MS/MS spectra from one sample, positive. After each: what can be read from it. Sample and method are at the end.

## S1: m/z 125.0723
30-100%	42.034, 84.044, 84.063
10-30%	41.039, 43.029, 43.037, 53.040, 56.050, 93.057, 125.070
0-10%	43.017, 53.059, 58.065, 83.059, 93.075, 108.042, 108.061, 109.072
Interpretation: Composition C6H9N2O+; not identified further. RT = 118.6 min.
Assigned peaks: 125.070 C6H9N2O+ precursor | 84.044 C4H6NO+ (C2H3N lost) | 58.065 C3H8N+ (C3HNO lost) | 56.050 C3H6N+ (C3H3NO lost) | 43.017 C2H3O+ (C4H6N2 lost) | 42.034 C2H4N+ (C4H5NO lost) | 41.039 C3H5+ (C3H4N2O lost)

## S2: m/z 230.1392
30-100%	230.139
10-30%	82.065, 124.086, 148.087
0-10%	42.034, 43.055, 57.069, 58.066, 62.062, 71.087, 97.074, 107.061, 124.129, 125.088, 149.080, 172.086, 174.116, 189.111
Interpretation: Composition C12H16N5+; not identified further. Class: Diazines. RT = 119.0 min.
Assigned peaks: 230.139 C12H16N5+ precursor | 172.086 C10H10N3+ (C2H6N2 lost) | 148.087 C8H10N3+ (C4H6N2 lost) | 124.086 C6H10N3+ (C6H6N2 lost) | 82.065 C5H8N+ (C7H8N4 lost) | 58.066 C3H8N+ (C9H8N4 lost) | 57.069 C4H9+ (C8H7N5 lost) | 43.055 C3H7+ (C9H9N5 lost) | 42.034 C2H4N+ (C10H12N4 lost)

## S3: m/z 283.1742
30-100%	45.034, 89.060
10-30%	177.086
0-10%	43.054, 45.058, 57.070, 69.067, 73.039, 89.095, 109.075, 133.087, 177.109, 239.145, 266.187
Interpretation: [M+H]+ of C12H26O7: Hexaethylene glycol, OCCOCCOCCOCCOCCOCCO, or an isomer much like it. Class: Organooxygen compounds. RT = 119.1 min.
Candidates for C12H26O7 [M+H]+, with the chance of each: Hexaethylene glycol, OCCOCCOCCOCCOCCOCCO, p=0.47 | none of these, p=0.53
Assigned peaks: 89.060 C4H9O2+ (C8H18O5 lost) | 57.070 C4H9+ | 45.034 C2H5O+

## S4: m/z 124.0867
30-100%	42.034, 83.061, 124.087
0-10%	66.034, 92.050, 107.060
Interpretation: Composition C6H10N3+; not identified further. RT = 118.9 min.
Assigned peaks: 124.087 C6H10N3+ precursor | 107.060 C6H7N2+ (NH3 lost) | 83.061 C4H7N2+ (C2H3N lost) | 42.034 C2H4N+ (C4H6N2 lost)

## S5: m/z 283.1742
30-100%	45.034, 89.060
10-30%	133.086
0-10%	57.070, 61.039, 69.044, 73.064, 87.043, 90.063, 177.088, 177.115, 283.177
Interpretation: [M+H]+ of C12H26O7: Hexaethylene glycol, OCCOCCOCCOCCOCCOCCO, or an isomer much like it. Class: Organooxygen compounds. RT = 119.1 min.
Candidates for C12H26O7 [M+H]+, with the chance of each: Hexaethylene glycol, OCCOCCOCCOCCOCCOCCO, p=0.48 | none of these, p=0.52
Assigned peaks: 283.177 C12H27O7+ precursor | 133.086 C6H13O3+ (C6H14O4 lost) | 89.060 C4H9O2+ (C8H18O5 lost) | 87.043 C4H7O2+ (C8H20O5 lost) | 57.070 C4H9+ | 45.034 C2H5O+

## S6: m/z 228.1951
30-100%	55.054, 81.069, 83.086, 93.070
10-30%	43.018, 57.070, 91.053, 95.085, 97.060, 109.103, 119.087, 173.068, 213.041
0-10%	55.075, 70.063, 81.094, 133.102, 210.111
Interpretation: Composition C13H26NO2+; not identified further. RT = 118.6 min.
Assigned peaks: 95.085 C7H11+ (C6H15NO2 lost) | 93.070 C7H9+ (C6H17NO2 lost) | 91.053 C7H7+ (C6H19NO2 lost) | 83.086 C6H11+ (C7H15NO2 lost) | 81.069 C6H9+ (C7H17NO2 lost) | 57.070 C4H9+ (C9H17NO2 lost) | 55.054 C4H7+ (C9H19NO2 lost) | 43.018 C2H3O+ (C11H23NO lost)

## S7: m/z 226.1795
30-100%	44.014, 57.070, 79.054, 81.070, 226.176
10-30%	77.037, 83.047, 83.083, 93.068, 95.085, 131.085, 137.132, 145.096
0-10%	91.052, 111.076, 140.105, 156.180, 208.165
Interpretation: Composition C13H24NO2+; not identified further. RT = 118.8 min.
Assigned peaks: 137.132 C10H17+ (C3H7NO2 lost) | 131.085 C10H11+ (C3H13NO2 lost) | 95.085 C7H11+ (C6H13NO2 lost) | 81.070 C6H9+ (C7H15NO2 lost) | 79.054 C6H7+ (C7H17NO2 lost) | 57.070 C4H9+ (C9H15NO2 lost)

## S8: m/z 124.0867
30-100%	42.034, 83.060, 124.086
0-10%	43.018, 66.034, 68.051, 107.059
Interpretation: Composition C6H10N3+; not identified further. RT = 118.8 min.
Assigned peaks: 124.086 C6H10N3+ precursor | 83.060 C4H7N2+ (C2H3N lost) | 42.034 C2H4N+ (C4H6N2 lost)

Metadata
Sample origin: Homo sapiens
Mass spectrometer: 6545 Q-TOF LC/MS
Study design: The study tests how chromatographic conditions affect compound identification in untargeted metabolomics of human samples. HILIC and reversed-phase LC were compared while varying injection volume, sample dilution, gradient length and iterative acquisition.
Dose: 20 uL injection
Dataset: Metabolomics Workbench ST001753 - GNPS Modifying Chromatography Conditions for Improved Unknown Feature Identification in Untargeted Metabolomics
